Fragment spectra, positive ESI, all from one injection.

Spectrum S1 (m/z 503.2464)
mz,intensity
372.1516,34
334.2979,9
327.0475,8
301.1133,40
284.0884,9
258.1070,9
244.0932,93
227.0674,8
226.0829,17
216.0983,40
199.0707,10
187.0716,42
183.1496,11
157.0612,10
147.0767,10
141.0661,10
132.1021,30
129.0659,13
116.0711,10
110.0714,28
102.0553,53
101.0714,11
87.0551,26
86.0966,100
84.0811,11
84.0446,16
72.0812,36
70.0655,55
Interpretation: Likely formula C20H34N6O9 ([M+H]+, ion C20H35N6O9+). Eluted at 1.3 min.
Peak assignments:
  70.0655: C4H8N+
  72.0812: C4H10N+
  84.0446: C4H6NO+
  84.0811: C5H10N+
  86.0966: C5H12N+
  87.0551: C3H7N2O+
  101.0714: C4H9N2O+
  102.0553: C4H8NO2+
  110.0714: C5H8N3+
  116.0711: C5H10NO2+
  129.0659: C5H9N2O2+
  132.1021: C6H14NO2+
  141.0661: C6H9N2O2+
  147.0767: C5H11N2O3+
  157.0612: C6H9N2O3+
  183.1496: C10H19N2O+
  187.0716: C7H11N2O4+
  199.0707: C8H11N2O4+
  216.0983: C8H14N3O4+
  226.0829: C9H12N3O4+
  244.0932: C9H14N3O5+
  284.0884: C11H14N3O6+
  301.1133: C11H17N4O6+
  372.1516: C14H22N5O7+

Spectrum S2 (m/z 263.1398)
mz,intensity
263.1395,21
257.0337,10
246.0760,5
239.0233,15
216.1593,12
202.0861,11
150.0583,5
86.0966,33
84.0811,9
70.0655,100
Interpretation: Likely formula C14H18N2O3 ([M+H]+, ion C14H19N2O3+). Eluted at 1.3 min.
Possible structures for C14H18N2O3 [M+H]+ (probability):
  Prolylyphenylalanine, O=C(O)C(Cc1ccccc1)NC(=O)C1CCCN1 (38%)
  something else (62%)
Peak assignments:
  70.0655: C4H8N+
  84.0811: C5H10N+
  86.0966: C5H12N+
  202.0861: C12H12NO2+ loss of C2H7NO
  263.1395: C14H19N2O3+ precursor

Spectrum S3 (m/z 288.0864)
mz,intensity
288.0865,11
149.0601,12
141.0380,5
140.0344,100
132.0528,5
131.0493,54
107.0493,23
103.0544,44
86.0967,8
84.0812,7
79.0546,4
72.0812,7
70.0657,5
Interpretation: Likely formula C15H13NO5 ([M+H]+, ion C15H14NO5+). Eluted at 1.4 min.
Possible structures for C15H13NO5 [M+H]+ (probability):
  O=C(OC(Cc1ccccc1)C(=O)O)c1cccnc1O (in silico) (17%)
  O=C(O)c1ccc(=O)n(C(Cc2ccccc2)C(=O)O)c1 (10%)
  something else (73%)
Peak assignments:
  70.0657: C4H8N+
  79.0546: C6H7+
  103.0544: C8H7+
  107.0493: C7H7O+
  131.0493: C9H7O+
  140.0344: C6H6NO3+
  149.0601: C9H9O2+
  288.0865: C15H14NO5+ precursor

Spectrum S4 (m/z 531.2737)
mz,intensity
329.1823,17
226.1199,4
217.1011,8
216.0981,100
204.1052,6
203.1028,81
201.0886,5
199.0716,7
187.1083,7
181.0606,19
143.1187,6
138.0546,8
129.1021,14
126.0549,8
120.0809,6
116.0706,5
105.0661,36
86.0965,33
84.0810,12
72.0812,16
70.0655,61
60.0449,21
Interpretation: Likely formula C22H38N6O9 ([M+H]+, ion C22H39N6O9+). Likely class: Polypeptides. Eluted at 1.4 min.
Peak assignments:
  60.0449: C2H6NO+
  70.0655: C4H8N+
  72.0812: C4H10N+
  84.0810: C5H10N+
  86.0965: C5H12N+
  105.0661: C3H9N2O2+
  116.0706: C5H10NO2+
  120.0809: C8H10N+
  126.0549: C6H8NO2+
  129.1021: C6H13N2O+
  138.0546: C7H8NO2+
  143.1187: C7H15N2O+
  181.0606: C8H9N2O3+
  187.1083: C8H15N2O3+
  199.0716: C8H11N2O4+
  201.0886: C9H9N6+
  203.1028: C8H15N2O4+
  216.0981: C8H14N3O4+

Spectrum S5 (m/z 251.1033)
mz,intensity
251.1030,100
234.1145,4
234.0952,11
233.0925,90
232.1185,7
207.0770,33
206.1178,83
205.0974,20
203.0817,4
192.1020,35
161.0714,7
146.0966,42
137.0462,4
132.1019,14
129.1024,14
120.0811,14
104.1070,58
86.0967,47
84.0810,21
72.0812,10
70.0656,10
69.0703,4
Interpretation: Ion formula C12H15N2O4+; adduct and structure open. Eluted at 1.5 min.
Peak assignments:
  69.0703: C5H9+
  70.0656: C4H8N+
  72.0812: C4H10N+
  84.0810: C5H10N+
  120.0811: C8H10N+
  146.0966: C10H12N+
  161.0714: C9H9N2O+ loss of C3H6O3
  192.1020: C11H14NO2+ loss of CHNO2
  203.0817: C11H11N2O2+ loss of CH4O2
  205.0974: C11H13N2O2+ loss of CH2O2
  207.0770: C10H11N2O3+ loss of C2H4O
  233.0925: C12H13N2O3+ loss of H2O
  251.1030: C12H15N2O4+ precursor

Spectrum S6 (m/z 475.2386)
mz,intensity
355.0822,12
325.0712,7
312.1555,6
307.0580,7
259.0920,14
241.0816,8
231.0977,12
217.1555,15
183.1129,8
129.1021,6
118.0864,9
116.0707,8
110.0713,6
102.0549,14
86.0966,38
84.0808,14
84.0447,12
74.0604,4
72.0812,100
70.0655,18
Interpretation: Likely formula C20H34N4O9 ([M+H]+, ion C20H35N4O9+). Eluted at 1.6 min.
Possible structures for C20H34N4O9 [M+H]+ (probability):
  CC(C)C(NC(=O)C(NC(=O)C(CCC(=O)O)NC(=O)C(N)CCC(=O)O)C(C)C)C(=O)O (in silico) (13%)
  something else (87%)
Peak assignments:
  70.0655: C4H8N+
  72.0812: C4H10N+
  74.0604: C3H8NO+
  84.0447: C4H6NO+
  84.0808: C5H10N+
  86.0966: C5H12N+
  102.0549: C4H8NO2+
  110.0713: C5H8N3+
  116.0707: C5H10NO2+
  118.0864: C5H12NO2+
  129.1021: C6H13N2O+
  183.1129: C9H15N2O2+
  217.1555: C10H21N2O3+
  231.0977: C9H15N2O5+
  241.0816: C10H13N2O5+
  259.0920: C10H15N2O6+
  312.1555: C14H22N3O5+

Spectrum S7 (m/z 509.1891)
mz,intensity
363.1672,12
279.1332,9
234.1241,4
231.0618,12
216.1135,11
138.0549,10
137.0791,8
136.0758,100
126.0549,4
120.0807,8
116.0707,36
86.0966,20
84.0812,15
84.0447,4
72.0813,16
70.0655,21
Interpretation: Likely formula C22H28N4O10 ([M+H]+, ion C22H29N4O10+). Eluted at 1.6 min.
Possible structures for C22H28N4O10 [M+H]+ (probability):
  NC(CC(=O)O)C(=O)NC(CC(=O)O)C(=O)NC(Cc1ccc(O)cc1)C(=O)N1CCCC1C(=O)O (in silico) (22%)
  something else (78%)
Peak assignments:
  70.0655: C4H8N+
  72.0813: C4H10N+
  84.0447: C4H6NO+
  84.0812: C5H10N+
  86.0966: C5H12N+
  116.0707: C5H10NO2+
  120.0807: C8H10N+
  126.0549: C6H8NO2+
  136.0758: C8H10NO+
  138.0549: C7H8NO2+
  216.1135: C12H14N3O+
  231.0618: C8H11N2O6+
  234.1241: C12H16N3O2+
  279.1332: C14H19N2O4+

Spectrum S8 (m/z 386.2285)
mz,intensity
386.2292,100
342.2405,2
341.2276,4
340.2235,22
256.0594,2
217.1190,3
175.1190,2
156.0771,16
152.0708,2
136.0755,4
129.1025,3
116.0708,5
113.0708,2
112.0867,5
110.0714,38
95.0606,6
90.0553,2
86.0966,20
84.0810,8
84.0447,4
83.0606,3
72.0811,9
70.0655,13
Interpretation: Best ion formula, uncertain: C18H32N3O6+. Eluted at 1.6 min.
Peak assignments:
  70.0655: C4H8N+
  72.0811: C4H10N+
  83.0606: C4H7N2+
  84.0447: C4H6NO+
  84.0810: C5H10N+
  86.0966: C5H12N+
  90.0553: C3H8NO2+
  95.0606: C5H7N2+
  110.0714: C5H8N3+
  112.0867: C5H10N3+
  113.0708: C5H9N2O+
  116.0708: C5H10NO2+
  129.1025: C6H13N2O+
  136.0755: C8H10NO+
  152.0708: C8H10NO2+
  156.0771: C6H10N3O2+
  217.1190: C9H17N2O4+
  340.2235: C17H30N3O4+ loss of CH2O2
  342.2405: C17H32N3O4+ loss of CO2
  386.2292: C18H32N3O6+ precursor

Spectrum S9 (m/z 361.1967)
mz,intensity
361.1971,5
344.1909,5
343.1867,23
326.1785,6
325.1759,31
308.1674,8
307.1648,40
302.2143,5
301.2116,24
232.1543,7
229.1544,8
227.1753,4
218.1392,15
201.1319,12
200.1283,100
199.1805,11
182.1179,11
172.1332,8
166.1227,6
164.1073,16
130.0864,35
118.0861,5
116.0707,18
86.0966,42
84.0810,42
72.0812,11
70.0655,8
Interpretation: Likely formula C16H28N2O7 ([M+H]+, ion C16H29N2O7+). Eluted at 1.6 min.
Peak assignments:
  70.0655: C4H8N+
  72.0812: C4H10N+
  84.0810: C5H10N+
  86.0966: C5H12N+
  116.0707: C5H10NO2+
  118.0861: C5H12NO2+
  130.0864: C6H12NO2+
  164.1073: C10H14NO+
  166.1227: C10H16NO+
  172.1332: C9H18NO2+
  182.1179: C10H16NO2+
  199.1805: C11H23N2O+
  200.1283: C10H18NO3+
  218.1392: C10H20NO4+
  227.1753: C12H23N2O2+
  229.1544: C11H21N2O3+
  232.1543: C11H22NO4+
  307.1648: C16H23N2O4+ loss of 3 H2O
  325.1759: C16H25N2O5+ loss of 2 H2O
  343.1867: C16H27N2O6+ loss of H2O
  361.1971: C16H29N2O7+ precursor

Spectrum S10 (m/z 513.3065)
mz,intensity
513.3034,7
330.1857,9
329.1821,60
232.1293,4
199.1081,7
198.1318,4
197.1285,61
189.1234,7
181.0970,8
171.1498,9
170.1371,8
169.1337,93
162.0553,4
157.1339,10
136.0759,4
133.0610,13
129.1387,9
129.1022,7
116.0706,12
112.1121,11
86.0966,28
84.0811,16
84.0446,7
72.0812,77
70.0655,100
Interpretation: Likely formula C23H40N6O7 ([M+H]+, ion C23H41N6O7+). Eluted at 1.7 min.
Possible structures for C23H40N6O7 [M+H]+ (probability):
  CCC(C)C(NC(=O)C(C)N)C(=O)N1CCCC1C(=O)NC(C(=O)NC(CC(N)=O)C(=O)O)C(C)C (in silico) (8%)
  CC(C)CC(NC(=O)C(C)N)C(=O)N1CCCC1C(=O)NC(C(=O)NC(CC(N)=O)C(=O)O)C(C)C (in silico) (4%)
  something else (88%)
Peak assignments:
  70.0655: C4H8N+
  72.0812: C4H10N+
  84.0446: C4H6NO+
  84.0811: C5H10N+
  86.0966: C5H12N+
  112.1121: C7H14N+
  116.0706: C5H10NO2+
  129.1022: C6H13N2O+
  129.1387: C7H17N2+
  133.0610: C4H9N2O3+
  136.0759: C8H10NO+
  157.1339: C8H17N2O+
  162.0553: C9H8NO2+
  169.1337: C9H17N2O+
  171.1498: C9H19N2O+
  181.0970: C9H13N2O2+
  189.1234: C8H17N2O3+
  197.1285: C10H17N2O2+
  199.1081: C9H15N2O3+
  232.1293: C9H18N3O4+
  329.1821: C14H25N4O5+
  513.3034: C23H41N6O7+ precursor

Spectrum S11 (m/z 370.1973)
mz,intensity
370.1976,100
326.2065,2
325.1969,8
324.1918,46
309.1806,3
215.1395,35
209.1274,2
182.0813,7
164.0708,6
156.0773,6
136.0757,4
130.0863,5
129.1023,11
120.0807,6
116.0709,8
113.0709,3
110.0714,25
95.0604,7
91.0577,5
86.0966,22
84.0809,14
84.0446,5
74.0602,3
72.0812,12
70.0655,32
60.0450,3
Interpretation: Best ion formula, uncertain: C17H28N3O6+. This ion alone may not settle the call. Eluted at 1.8 min.
Peak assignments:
  60.0450: C2H6NO+
  70.0655: C4H8N+
  72.0812: C4H10N+
  74.0602: C3H8NO+
  84.0446: C4H6NO+
  84.0809: C5H10N+
  86.0966: C5H12N+
  95.0604: C5H7N2+
  110.0714: C5H8N3+
  113.0709: C5H9N2O+
  116.0709: C5H10NO2+
  120.0807: C8H10N+
  129.1023: C6H13N2O+
  130.0863: C6H12NO2+
  136.0757: C8H10NO+
  156.0773: C6H10N3O2+
  164.0708: C9H10NO2+
  182.0813: C9H12NO3+
  215.1395: C10H19N2O3+
  309.1806: C16H25N2O4+ loss of CH3NO2
  324.1918: C16H26N3O4+ loss of CH2O2
  326.2065: C16H28N3O4+ loss of CO2
  370.1976: C17H28N3O6+ precursor

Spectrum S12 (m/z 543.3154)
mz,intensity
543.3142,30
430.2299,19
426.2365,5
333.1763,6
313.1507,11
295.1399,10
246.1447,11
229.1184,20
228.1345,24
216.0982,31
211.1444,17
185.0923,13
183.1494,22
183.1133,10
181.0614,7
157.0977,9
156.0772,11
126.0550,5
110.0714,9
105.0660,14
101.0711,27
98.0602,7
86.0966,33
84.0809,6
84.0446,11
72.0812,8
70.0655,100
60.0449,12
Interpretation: Likely formula C24H42N6O8 ([M+H]+, ion C24H43N6O8+). Eluted at 1.9 min.
Peak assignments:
  60.0449: C2H6NO+
  70.0655: C4H8N+
  72.0812: C4H10N+
  84.0446: C4H6NO+
  84.0809: C5H10N+
  86.0966: C5H12N+
  98.0602: C5H8NO+
  101.0711: C4H9N2O+
  105.0660: C3H9N2O2+
  110.0714: C5H8N3+
  126.0550: C6H8NO2+
  156.0772: C6H10N3O2+
  157.0977: C7H13N2O2+
  181.0614: C8H9N2O3+
  183.1133: C9H15N2O2+
  183.1494: C10H19N2O+
  185.0923: C8H13N2O3+
  211.1444: C11H19N2O2+
  216.0982: C8H14N3O4+
  228.1345: C10H18N3O3+
  229.1184: C10H17N2O4+
  246.1447: C10H20N3O4+
  313.1507: C13H21N4O5+
  333.1763: C13H25N4O6+
  430.2299: C18H32N5O7+
  543.3142: C24H43N6O8+ precursor

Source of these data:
Organism or sample type: Mus musculus
Mass spectrometer: Q Exactive
Method: C18 UHPLC, Q Exactive, positive mode
Strain: C57BL/6N
Material: feces
Title: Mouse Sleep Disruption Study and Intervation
Tags: Sleep Disruption
Repository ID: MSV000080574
